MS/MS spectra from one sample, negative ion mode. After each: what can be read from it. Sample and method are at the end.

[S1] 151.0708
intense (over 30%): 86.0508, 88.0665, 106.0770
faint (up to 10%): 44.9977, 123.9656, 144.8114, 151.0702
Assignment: Not annotated. Eluted at 3.1 min. Collision energy 35.

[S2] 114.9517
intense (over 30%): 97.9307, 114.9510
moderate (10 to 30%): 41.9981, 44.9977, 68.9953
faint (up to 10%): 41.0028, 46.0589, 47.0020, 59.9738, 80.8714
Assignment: Unassigned. Eluted at 3.4 min. Collision energy 35.

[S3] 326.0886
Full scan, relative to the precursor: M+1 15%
intense (over 30%): 59.0134 [C2H3O2-], 85.0290 [C4H5O2-], 113.0238 [C5H5O3-], 150.0553 [C8H8NO2- loss of C6H8O6]
moderate (10 to 30%): 57.0341 [C3H5O-], 71.0134 [C3H3O2-], 75.0083 [C2H3O3-], 95.0133 [C5H3O2-], 99.0082 [C4H3O3-], 107.0370 [C6H5NO-•], 116.9466, 128.9467, 144.9415, 172.9362
faint (up to 10%): 87.0082 [C3H3O3-], 89.0241 [C3H5O3-], 98.9362, 100.9518, 102.9482, 103.0032 [C3H3O4-], 115.0031 [C4H3O4-], 117.0190 [C4H5O4-], 123.9364, 129.0186 [C5H5O4- loss of C9H11NO4], 134.9139, 146.9377, 149.9794, 172.0631, 175.0243 [C6H7O6- loss of C8H9NO2], 285.2529
Assignment: Level 2: Acetaminophen glucuronide | C14H17NO8 | [M-H]- | C(C)(=O)Nc1ccc(OC2OC(C(=O)O)C(O)C(O)C2O)cc1 Stereochemistry is not determined. Eluted at 3.4 min. Collision energy 35.

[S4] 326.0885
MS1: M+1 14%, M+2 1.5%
intense (over 30%): 59.0134 [C2H3O2-], 85.0290 [C4H5O2-], 113.0238 [C5H5O3-], 150.0553 [C8H8NO2- loss of C6H8O6]
moderate (10 to 30%): 71.0134 [C3H3O2-], 75.0083 [C2H3O3-], 87.0082 [C3H3O3-], 95.0133 [C5H3O2-], 99.0082 [C4H3O3-], 107.0371 [C6H5NO-•]
faint (up to 10%): 55.0185, 57.0341 [C3H5O-], 72.9927 [C2HO3-], 73.0290, 89.0239 [C3H5O3-], 103.0032 [C3H3O4-], 108.0449, 115.0030 [C4H3O4-], 116.9467, 117.0186 [C4H5O4-], 128.9465, 129.0186 [C5H5O4- loss of C9H11NO4], 144.9413, 175.0239 [C6H7O6- loss of C8H9NO2]
Assignment: Putatively Acetaminophen glucuronide (C14H17NO8, [M-H]-): CC(=O)Nc1ccc(OC2OC(C(=O)O)C(O)C(O)C2O)cc1 Isomers are not excluded. Eluted at 3.5 min. Collision energy 35.

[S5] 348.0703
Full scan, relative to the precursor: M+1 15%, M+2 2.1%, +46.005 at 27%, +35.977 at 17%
intense (over 30%): 134.0240 [C7H4NO2-], 149.0474 [C8H7NO2-•]
moderate (10 to 30%): 71.0134 [C3H3O2-], 113.0237 [C5H5O3-], 150.0553 [C8H8NO2- loss of C6H7NaO6], 172.0371 [C8H7NNaO2- loss of C6H8O6], 348.0691 [C14H15NNaO8- (precursor)]
faint (up to 10%): 59.0134, 72.9928, 85.0289 [C4H5O2-], 87.0083, 98.9562, 108.0450, 111.0059, 114.9512, 139.0009, 142.9456, 162.0553 [C9H8NO2- loss of C5H7NaO6], 163.0632, 164.0709 [C9H10NO2- loss of C5H5NaO6], 190.0500 [C10H8NO3- loss of C4H7NaO5], 192.0657, 198.9354, 200.9319, 248.8614, 341.7411
Assignment: Acetaminophen glucuronide, CC(=O)Nc1ccc(OC2OC(C(=O)O)C(O)C(O)C2O)cc1 or a close isomer (C14H17NO8, [M+Na-2H]-). This ion alone may not settle the call. Eluted at 3.5 min. Collision energy 35.

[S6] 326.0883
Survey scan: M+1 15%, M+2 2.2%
intense (over 30%): 59.0134 [C2H3O2-], 85.0290 [C4H5O2-], 113.0238 [C5H5O3-], 150.0553 [C8H8NO2- loss of C6H8O6]
moderate (10 to 30%): 71.0134 [C3H3O2-], 75.0083 [C2H3O3-], 87.0082 [C3H3O3-], 95.0133 [C5H3O2-], 99.0082 [C4H3O3-], 107.0371 [C6H5NO-•]
faint (up to 10%): 55.0185, 57.0341 [C3H5O-], 72.9927 [C2HO3-], 89.0239 [C3H5O3-], 103.0031 [C3H3O4-], 108.0449, 115.0030 [C4H3O4-], 117.0187 [C4H5O4-], 129.0187 [C5H5O4- loss of C9H11NO4], 175.0240 [C6H7O6- loss of C8H9NO2]
Assignment: Level 2: Acetaminophen glucuronide | C14H17NO8 | [M-H]- | CC(=O)Nc1ccc(OC2OC(C(=O)O)C(O)C(O)C2O)cc1 Stereochemistry is not determined. Eluted at 3.6 min. Collision energy 35.

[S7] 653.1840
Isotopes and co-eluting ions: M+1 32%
intense (over 30%): 113.0237 [C5H5O3-], 150.0552 [C8H8NO2-], 326.0869 [C14H16NO8-]
moderate (10 to 30%): 85.0289 [C4H5O2-], 95.0133 [C5H3O2-], 175.0239 [C6H7O6-]
faint (up to 10%): 71.0133 [C3H3O2-], 75.0083 [C2H3O3-], 87.0083, 99.0082 [C4H3O3-], 103.0031, 107.0369, 115.0031, 117.0190, 129.0188
Assignment: Composition C28H33N2O16-; not identified further. Eluted at 3.6 min. Collision energy 35.

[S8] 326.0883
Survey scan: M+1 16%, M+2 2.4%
intense (over 30%): 59.0134 [C2H3O2-], 71.0134 [C3H3O2-], 85.0290 [C4H5O2-], 95.0133 [C5H3O2-], 113.0238 [C5H5O3-], 150.0553 [C8H8NO2- loss of C6H8O6], 151.0587, 152.0603
moderate (10 to 30%): 57.0342 [C3H5O-], 60.0168, 75.0083 [C2H3O3-], 86.0323, 87.0083 [C3H3O3-], 87.0332, 98.9561, 99.0082 [C4H3O3-], 101.0125, 107.0370 [C6H5NO-•], 114.0271, 114.9509, 115.0280, 117.0188 [C4H5O4-], 142.9459, 170.9405, 174.9557, 198.9355
faint (up to 10%): 54.0465, 77.0125, 87.0360, 96.0171, 100.0116, 102.9329, 108.0404, 115.0030 [C4H3O4-], 130.9351, 303.9459
Assignment: Tentative: Acetaminophen glucuronide (C14H17NO8, [M-H]-), CC(=O)Nc1ccc(OC2OC(C(=O)O)C(O)C(O)C2O)cc1, or a close isomer. Eluted at 3.6 min. Collision energy 35.

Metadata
Organism or sample type: Homo sapiens
Acquired on: Thermo Orbitrap Fusion Lumos Tribrid
Time: day 28 after CAR T infusion
Treatment: CD19 CAR T cell therapy
Method: reversed-phase negative
Material: bone marrow serum
Clinical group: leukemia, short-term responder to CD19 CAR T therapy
Run details: sample source: Bone marrow serum
Title: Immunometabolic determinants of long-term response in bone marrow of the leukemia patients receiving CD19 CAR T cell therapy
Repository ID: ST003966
